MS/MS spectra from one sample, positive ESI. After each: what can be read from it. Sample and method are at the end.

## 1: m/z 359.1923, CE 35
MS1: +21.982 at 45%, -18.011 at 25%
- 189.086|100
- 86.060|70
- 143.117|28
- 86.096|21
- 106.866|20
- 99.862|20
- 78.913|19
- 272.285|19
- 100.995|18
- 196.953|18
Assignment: Likely formula C15H26N4O6 ([M+H]+, ion C15H27N4O6+). Likely class: Carboxylic acids and derivatives. (p = 0.95). Observed at 599 s.
Ranked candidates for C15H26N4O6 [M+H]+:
CC(C)CC(NC(=O)CN)C(=O)N1CC(O)CC1C(=O)NCC(=O)O (in silico) 10%
CCC(C)C(NC(=O)CN)C(=O)N1CC(O)CC1C(=O)NCC(=O)O (in silico) 4%
other 86%
Peak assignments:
m/z 86.060 C4H8NO+
m/z 86.096 C5H12N+
m/z 143.117 C7H15N2O+
m/z 189.086 C7H13N2O4+ (C8H14N2O2 lost)

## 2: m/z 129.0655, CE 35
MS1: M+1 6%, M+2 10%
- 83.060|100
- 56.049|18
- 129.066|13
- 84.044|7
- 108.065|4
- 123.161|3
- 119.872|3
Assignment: Ion formula C5H9N2O2+; adduct and structure open. Likely class: Carboxylic acids and derivatives. (p = 1.00). Observed at 601 s.
Ranked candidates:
Glutamine, NC(=O)CCC(N)C(=O)O as [M+H-H2O]+ 30%
2-Amino-4-cyanobutanoic acid, N#CCCC(N)C(=O)O as [M+H]+ 17%
5-amino-3,4-dihydro-2H-pyrrole-2-carboxylic acid, NC1=NC(C(=O)O)CC1 as [M+H]+ 6%
other 47%
Peak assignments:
m/z 56.049 C3H6N+ (C2H3NO2 lost)
m/z 83.060 C4H7N2+ (CH2O2 lost)
m/z 84.044 C4H6NO+ (CH3NO lost)
m/z 129.066 C5H9N2O2+ precursor

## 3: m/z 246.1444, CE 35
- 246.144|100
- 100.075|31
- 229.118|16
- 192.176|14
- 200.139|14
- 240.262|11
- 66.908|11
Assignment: Ion formula C10H20N3O4+; adduct and structure open. (p = 0.94). Observed at 605 s.
Ranked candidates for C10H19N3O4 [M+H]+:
5-(3-acetamidopropylamino)-2-amino-5-oxopentanoic acid, CC(=O)NCCCNC(=O)CCC(N)C(=O)O 12%
other 88%
Peak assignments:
m/z 100.075 C5H10NO+ (C5H10N2O3 lost)
m/z 200.139 C9H18N3O2+ (CH2O2 lost)
m/z 229.118 C10H17N2O4+ (NH3 lost)
m/z 246.144 C10H20N3O4+ precursor

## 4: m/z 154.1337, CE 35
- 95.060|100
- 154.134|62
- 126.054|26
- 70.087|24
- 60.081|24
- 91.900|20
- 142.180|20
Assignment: Ion formula C8H16N3+; adduct and structure open. May be an in-source fragment. (p = 0.96). Observed at 645 s.
Peak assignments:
m/z 60.081 C3H10N+ (C5H6N2 lost)
m/z 95.060 C5H7N2+ (C3H9N lost)
m/z 154.134 C8H16N3+ precursor

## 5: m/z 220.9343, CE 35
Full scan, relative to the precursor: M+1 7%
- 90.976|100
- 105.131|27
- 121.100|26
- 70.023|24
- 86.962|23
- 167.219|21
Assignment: Unassigned. Observed at 654 s.

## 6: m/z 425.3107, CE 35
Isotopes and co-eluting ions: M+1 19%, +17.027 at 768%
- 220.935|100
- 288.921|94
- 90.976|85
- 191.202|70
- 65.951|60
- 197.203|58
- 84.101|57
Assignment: No annotation. Observed at 715 s.

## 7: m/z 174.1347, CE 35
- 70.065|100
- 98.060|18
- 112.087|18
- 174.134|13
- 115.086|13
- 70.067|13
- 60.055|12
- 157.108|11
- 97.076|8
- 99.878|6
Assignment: Likely formula C6H15N5O ([M+H]+, ion C6H16N5O+). (p = 0.97). Observed at 715 s.
Ranked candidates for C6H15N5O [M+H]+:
2-amino-5-carbamimidamidopentanimidic acid, N=C(N)NCCCC(N)C(N)=O 44%
other 56%
Peak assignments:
m/z 70.065 C4H8N+ (C2H8N4O lost)
m/z 97.076 C5H9N2+ (CH7N3O lost)
m/z 112.087 C5H10N3+ (CH6N2O lost)
m/z 115.086 C5H11N2O+ (CH5N3 lost)
m/z 157.108 C6H13N4O+ (NH3 lost)
m/z 174.134 C6H16N5O+ precursor

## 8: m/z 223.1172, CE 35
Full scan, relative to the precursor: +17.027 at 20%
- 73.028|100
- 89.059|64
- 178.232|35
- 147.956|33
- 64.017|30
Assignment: Ion formula C9H19O6+; adduct and structure open. (p = 0.96). Observed at 764 s.
Peak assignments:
m/z 73.028 C3H5O2+ (C6H14O4 lost)
m/z 89.059 C4H9O2+ (C5H10O4 lost)

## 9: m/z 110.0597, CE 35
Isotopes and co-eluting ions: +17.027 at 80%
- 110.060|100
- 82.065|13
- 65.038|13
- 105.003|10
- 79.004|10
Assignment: Ion formula C6H8NO+; adduct and structure open. (p = 0.96). Observed at 842 s.
Peak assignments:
m/z 65.038 C5H5+ (CH3NO lost)
m/z 82.065 C5H8N+ (CO lost)
m/z 110.060 C6H8NO+ precursor

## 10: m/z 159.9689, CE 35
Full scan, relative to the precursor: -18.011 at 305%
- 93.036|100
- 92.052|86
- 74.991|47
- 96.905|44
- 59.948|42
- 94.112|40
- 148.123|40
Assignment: Unassigned. Observed at 864 s.

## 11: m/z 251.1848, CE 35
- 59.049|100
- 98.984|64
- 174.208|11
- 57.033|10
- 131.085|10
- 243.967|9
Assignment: Likely formula C12H26O5 ([M+H]+, ion C12H27O5+). Likely class: Organooxygen compounds. (p = 0.94). Observed at 868 s.
Ranked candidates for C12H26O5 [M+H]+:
Tetrapropylene glycol, CC(O)COC(C)COC(C)COC(C)CO 46%
3-[3-[3-(3-hydroxypropoxy)propoxy]propoxy]propan-1-ol, OCCCOCCCOCCCOCCCO 10%
CC(O)COCC(C)OC(C)COCC(C)O 6%
CC(O)COC(C)COCC(C)OCC(C)O 6%
1-[2-[2-(2-hydroxypropoxy)propoxy]propoxy]propan-2-ol, CC(O)COCC(C)OCC(C)OCC(C)O 6%
other 26%
Peak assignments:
m/z 57.033 C3H5O+ (C9H22O4 lost)
m/z 59.049 C3H7O+ (C9H20O4 lost)
m/z 131.085 C10H11+ (C2H16O5 lost)

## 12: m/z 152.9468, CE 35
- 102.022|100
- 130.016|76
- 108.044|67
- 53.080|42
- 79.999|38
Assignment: Unassigned. Observed at 873 s.

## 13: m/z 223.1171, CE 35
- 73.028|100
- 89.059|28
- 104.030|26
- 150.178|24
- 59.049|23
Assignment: Ion formula C9H19O6+; adduct and structure open. (p = 0.93). Observed at 875 s.
Peak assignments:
m/z 59.049 C3H7O+ (C6H12O5 lost)
m/z 73.028 C3H5O2+ (C6H14O4 lost)
m/z 89.059 C4H9O2+ (C5H10O4 lost)

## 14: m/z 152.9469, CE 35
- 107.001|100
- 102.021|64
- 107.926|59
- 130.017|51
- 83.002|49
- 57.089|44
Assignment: Not annotated. Observed at 876 s.

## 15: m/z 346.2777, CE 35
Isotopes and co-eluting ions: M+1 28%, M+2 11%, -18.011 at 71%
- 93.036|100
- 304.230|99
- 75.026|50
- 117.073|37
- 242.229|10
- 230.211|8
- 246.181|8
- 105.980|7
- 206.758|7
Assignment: Unknown. Observed at 880 s.

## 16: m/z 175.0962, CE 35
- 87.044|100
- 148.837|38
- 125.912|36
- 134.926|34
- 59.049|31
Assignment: Ion formula C8H15O4+; adduct and structure open. (p = 0.91). Observed at 893 s.
Peak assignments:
m/z 59.049 C3H7O+ (C5H8O3 lost)
m/z 87.044 C4H7O2+ (C4H8O2 lost)

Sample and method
Instrument: Obitrap ID-X Tribrid
Run type: pooled QC
Method: HILIC, positive ESI, metabolomics
Run details: material: Bone
Dataset: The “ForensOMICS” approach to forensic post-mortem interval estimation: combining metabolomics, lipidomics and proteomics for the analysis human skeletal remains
